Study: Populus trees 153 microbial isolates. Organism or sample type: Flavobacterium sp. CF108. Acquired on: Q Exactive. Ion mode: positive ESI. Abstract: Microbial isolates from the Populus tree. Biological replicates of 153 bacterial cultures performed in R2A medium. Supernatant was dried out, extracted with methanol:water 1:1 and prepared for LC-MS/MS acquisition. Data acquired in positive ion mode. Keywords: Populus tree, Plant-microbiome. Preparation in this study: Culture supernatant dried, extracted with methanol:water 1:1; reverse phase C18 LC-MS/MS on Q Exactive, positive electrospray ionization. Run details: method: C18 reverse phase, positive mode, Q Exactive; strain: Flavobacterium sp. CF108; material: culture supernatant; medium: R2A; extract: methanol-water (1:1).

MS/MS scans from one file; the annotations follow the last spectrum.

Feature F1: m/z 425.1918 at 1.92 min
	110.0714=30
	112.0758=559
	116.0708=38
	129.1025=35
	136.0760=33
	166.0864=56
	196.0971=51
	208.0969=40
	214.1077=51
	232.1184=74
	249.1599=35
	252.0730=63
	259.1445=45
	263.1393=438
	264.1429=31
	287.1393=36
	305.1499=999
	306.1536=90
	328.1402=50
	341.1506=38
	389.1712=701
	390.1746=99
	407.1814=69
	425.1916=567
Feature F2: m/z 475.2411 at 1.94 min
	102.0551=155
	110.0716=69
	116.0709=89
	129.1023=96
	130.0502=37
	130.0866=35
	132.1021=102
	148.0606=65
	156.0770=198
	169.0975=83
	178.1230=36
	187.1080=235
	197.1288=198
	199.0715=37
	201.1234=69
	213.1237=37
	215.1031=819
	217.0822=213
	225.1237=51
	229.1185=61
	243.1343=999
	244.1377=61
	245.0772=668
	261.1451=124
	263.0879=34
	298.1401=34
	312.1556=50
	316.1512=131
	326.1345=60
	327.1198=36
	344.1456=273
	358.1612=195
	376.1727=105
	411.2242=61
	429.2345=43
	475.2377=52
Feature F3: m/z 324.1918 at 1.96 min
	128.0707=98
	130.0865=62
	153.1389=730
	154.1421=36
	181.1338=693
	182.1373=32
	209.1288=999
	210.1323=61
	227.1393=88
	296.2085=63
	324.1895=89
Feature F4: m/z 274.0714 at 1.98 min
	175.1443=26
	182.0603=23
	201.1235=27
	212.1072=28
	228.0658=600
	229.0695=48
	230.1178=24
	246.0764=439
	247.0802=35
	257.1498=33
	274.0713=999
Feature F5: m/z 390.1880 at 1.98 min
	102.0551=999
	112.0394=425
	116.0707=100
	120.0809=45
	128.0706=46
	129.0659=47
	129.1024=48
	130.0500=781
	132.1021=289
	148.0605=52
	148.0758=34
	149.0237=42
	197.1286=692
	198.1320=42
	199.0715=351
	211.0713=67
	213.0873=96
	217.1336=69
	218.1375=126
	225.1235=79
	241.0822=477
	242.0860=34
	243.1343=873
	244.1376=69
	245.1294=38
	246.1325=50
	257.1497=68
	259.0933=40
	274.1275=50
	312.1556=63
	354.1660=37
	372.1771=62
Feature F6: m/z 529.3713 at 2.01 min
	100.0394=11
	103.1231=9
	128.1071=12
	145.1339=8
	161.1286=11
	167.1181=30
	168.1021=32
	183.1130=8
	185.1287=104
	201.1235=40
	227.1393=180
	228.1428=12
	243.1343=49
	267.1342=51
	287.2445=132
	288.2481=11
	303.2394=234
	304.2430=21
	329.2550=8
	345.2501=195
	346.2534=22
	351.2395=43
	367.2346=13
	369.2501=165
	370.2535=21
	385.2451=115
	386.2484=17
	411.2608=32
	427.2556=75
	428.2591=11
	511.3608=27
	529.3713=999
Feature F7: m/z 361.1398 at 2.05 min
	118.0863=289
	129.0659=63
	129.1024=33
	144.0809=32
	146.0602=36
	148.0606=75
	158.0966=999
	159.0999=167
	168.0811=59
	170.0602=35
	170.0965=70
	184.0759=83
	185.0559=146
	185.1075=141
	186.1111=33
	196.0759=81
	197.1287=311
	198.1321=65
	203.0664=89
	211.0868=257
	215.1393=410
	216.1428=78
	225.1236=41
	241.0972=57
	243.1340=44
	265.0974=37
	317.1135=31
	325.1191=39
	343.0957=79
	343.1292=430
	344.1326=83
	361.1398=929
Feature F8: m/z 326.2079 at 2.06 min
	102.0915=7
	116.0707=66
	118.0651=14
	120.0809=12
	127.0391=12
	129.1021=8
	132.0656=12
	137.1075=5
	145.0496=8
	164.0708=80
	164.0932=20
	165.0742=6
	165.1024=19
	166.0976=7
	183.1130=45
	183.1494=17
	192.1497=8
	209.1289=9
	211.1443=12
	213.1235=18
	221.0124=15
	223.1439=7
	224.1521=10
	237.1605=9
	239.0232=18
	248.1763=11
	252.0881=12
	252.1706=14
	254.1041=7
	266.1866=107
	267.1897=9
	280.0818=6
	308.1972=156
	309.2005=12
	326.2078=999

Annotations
F1 (425.1918): Likely formula C20H28N2O8 ([M+H]+, ion C20H29N2O8+).
Annotated peaks: 112.0758 C6H10NO+; 166.0864 C9H12NO2+; 196.0971 C10H14NO3+; 214.1077 C10H16NO4+; 232.1184 C10H18NO5+; 259.1445 C15H19N2O2+; 263.1393 C14H19N2O3+; 305.1499 C16H21N2O4+; 328.1402 C15H22NO7+ (C5H7NO lost); 389.1712 C20H25N2O6+ (2 H2O lost); 407.1814 C20H27N2O7+ (H2O lost); 425.1916 precursor
F2 (475.2411): Likely formula C20H34N4O9 ([M+H]+, ion C20H35N4O9+).
Annotated peaks: 102.0551 C4H8NO2+; 110.0716 C5H8N3+; 116.0709 C5H10NO2+; 129.1023 C6H13N2O+; 132.1021 C6H14NO2+; 148.0606 C5H10NO4+; 156.0770 C6H10N3O2+; 169.0975 C8H13N2O2+; 187.1080 C8H15N2O3+; 197.1288 C10H17N2O2+; 201.1234 C9H17N2O3+; 215.1031 C9H15N2O4+; 217.0822 C8H13N2O5+; 225.1237 C11H17N2O3+; 229.1185 C10H17N2O4+; 243.1343 C11H19N2O4+; 245.0772 C9H13N2O6+; 261.1451 C11H21N2O5+; 312.1556 C14H22N3O5+; 316.1512 C13H22N3O6+; 326.1345 C14H20N3O6+; 344.1456 C14H22N3O7+; 358.1612 C15H24N3O7+; 376.1727 C15H26N3O8+ (C5H9NO lost); 411.2242 C19H31N4O6+ (CH2O2 + H2O lost); 429.2345 C19H33N4O7+ (CH2O2 lost); 475.2377 precursor
F3 (324.1918): Likely formula C16H25N3O4 ([M+H]+, ion C16H26N3O4+). Class: Carboxylic acids and derivatives.
Annotated peaks: 128.0707 C6H10NO2+; 130.0865 C6H12NO2+; 153.1389 C9H17N2+; 181.1338 C10H17N2O+; 209.1288 C11H17N2O2+; 227.1393 C11H19N2O3+ (C5H7NO lost); 324.1895 precursor
F4 (274.0714): Likely formula C14H11NO5 ([M+H]+, ion C14H12NO5+).
Annotated peaks: 228.0658 C13H10NO3+ (CH2O2 lost); 246.0764 C13H12NO4+ (CO lost); 274.0713 precursor
F5 (390.1880): Likely formula C16H27N3O8 ([M+H]+, ion C16H28N3O8+).
Annotated peaks: 102.0551 C4H8NO2+; 112.0394 C5H6NO2+; 116.0707 C5H10NO2+; 120.0809 C8H10N+; 128.0706 C6H10NO2+; 129.0659 C5H9N2O2+; 129.1024 C6H13N2O+; 130.0500 C5H8NO3+; 132.1021 C6H14NO2+; 148.0605 C5H10NO4+; 149.0237 C8H5O3+; 197.1286 C10H17N2O2+; 199.0715 C8H11N2O4+; 211.0713 C9H11N2O4+; 213.0873 C9H13N2O4+; 217.1336 C13H17N2O+; 225.1235 C11H17N2O3+; 241.0822 C10H13N2O5+; 243.1343 C11H19N2O4+; 257.1497 C12H21N2O4+; 312.1556 C14H22N3O5+ (C2H6O3 lost); 372.1771 C16H26N3O7+ (H2O lost)
F6 (529.3713): Likely formula C25H48N6O6 ([M+H]+, ion C25H49N6O6+).
Chance of each structure for C25H48N6O6 [M+H]+: CC(=O)NCCCCCNC(=O)CCC(=O)NCCCCCNC(=O)CCC(=O)N(O)CCCCCN (in silico) (0.05); CC(=O)NCCCCCNC(=O)CCC(=O)N(O)CCCCCNC(=O)CCC(=O)NCCCCCN (in silico) (0.04); CC(=O)NCCCCCNC(=O)CCC(=O)NCCCCCNC(=O)CCC(=O)NCCCCCNO (0.03); other (0.88)
Annotated peaks: 100.0394 C4H6NO2+; 128.1071 C7H14NO+; 161.1286 C7H17N2O2+; 167.1181 C9H15N2O+; 168.1021 C9H14NO2+; 185.1287 C9H17N2O2+; 201.1235 C9H17N2O3+; 227.1393 C11H19N2O3+; 243.1343 C11H19N2O4+; 267.1342 C13H19N2O4+; 287.2445 C14H31N4O2+; 303.2394 C14H31N4O3+; 345.2501 C16H33N4O4+; 351.2395 C18H31N4O3+; 367.2346 C18H31N4O4+; 369.2501 C18H33N4O4+; 385.2451 C18H33N4O5+; 411.2608 C20H35N4O5+; 427.2556 C20H35N4O6+; 511.3608 C25H47N6O5+ (H2O lost); 529.3713 precursor
F7 (361.1398): Likely formula C18H20N2O6 ([M+H]+, ion C18H21N2O6+).
Annotated peaks: 118.0863 C5H12NO2+; 129.0659 C5H9N2O2+; 148.0606 C5H10NO4+; 158.0966 C11H12N+; 168.0811 C12H10N+; 170.0965 C12H12N+; 184.0759 C12H10NO+; 185.0559 C7H9N2O4+; 185.1075 C12H13N2+; 196.0759 C13H10NO+; 197.1287 C10H17N2O2+; 203.0664 C7H11N2O5+; 211.0868 C13H11N2O+; 225.1236 C11H17N2O3+; 241.0972 C14H13N2O2+; 343.1292 C18H19N2O5+ (H2O lost); 361.1398 precursor
F8 (326.2079): Tentative composition C16H28N3O4+.
Annotated peaks: 102.0915 C5H12NO+; 116.0707 C5H10NO2+; 118.0651 C8H8N+; 120.0809 C8H10N+; 127.0391 C6H7O3+; 129.1021 C6H13N2O+; 132.0656 C5H10NO3+; 145.0496 C6H9O4+; 164.0708 C9H10NO2+; 165.1024 C9H13N2O+; 166.0976 C8H12N3O+; 183.1130 C9H15N2O2+; 183.1494 C10H19N2O+; 192.1497 C11H18N3+; 209.1289 C11H17N2O2+; 211.1443 C11H19N2O2+; 213.1235 C10H17N2O3+; 223.1439 C12H19N2O2+; 237.1605 C13H21N2O2+ (C3H7NO2 lost); 248.1763 C14H22N3O+ (C2H6O3 lost); 252.1706 C13H22N3O2+ (C3H6O2 lost); 266.1866 C14H24N3O2+ (C2H4O2 lost); 308.1972 C16H26N3O3+ (H2O lost); 326.2078 precursor
